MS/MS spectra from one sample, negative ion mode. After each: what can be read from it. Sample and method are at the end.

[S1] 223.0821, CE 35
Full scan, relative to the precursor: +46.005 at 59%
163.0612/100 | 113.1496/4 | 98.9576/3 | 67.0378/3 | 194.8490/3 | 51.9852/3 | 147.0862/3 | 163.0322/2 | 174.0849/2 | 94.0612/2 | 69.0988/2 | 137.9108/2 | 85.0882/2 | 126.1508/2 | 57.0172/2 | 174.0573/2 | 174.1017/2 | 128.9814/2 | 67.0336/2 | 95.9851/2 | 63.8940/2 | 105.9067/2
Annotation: Composition C8H15O7-; not identified further. tR 72.1 min.
Peaks:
- 163.0612: C6H11O5-

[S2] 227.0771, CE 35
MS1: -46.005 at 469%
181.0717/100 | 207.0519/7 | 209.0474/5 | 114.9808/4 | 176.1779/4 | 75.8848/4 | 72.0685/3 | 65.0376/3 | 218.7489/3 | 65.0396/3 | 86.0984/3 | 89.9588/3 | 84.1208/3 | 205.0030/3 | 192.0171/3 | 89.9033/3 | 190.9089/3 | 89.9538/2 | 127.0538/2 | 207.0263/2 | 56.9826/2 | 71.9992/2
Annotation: Composition C7H15O8-; not identified further. tR 72.5 min.
Peaks:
- 181.0717: C6H13O6-

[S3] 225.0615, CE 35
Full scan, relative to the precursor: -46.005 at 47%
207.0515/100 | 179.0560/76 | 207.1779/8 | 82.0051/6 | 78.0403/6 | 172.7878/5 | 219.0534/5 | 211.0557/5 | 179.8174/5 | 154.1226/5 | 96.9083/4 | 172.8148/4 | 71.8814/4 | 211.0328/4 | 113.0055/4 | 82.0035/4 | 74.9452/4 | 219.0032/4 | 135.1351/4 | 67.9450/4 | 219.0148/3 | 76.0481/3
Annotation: Composition C7H13O8-; not identified further. tR 74.1 min.
Peaks:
- 179.0560: C6H11O6-
- 207.0515: C7H11O7-

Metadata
Listed for the study as a whole: Petroselinum crispum, blank sample
Acquired on: LTQ-FT (Thermo Fisher Scientific)
Sample: cultivar: Paramount; organism: Petroselinum crispum; treatment: cultivation shelf grown; tissue: shoot
Project: LC-MS analysis of parsley
Accession: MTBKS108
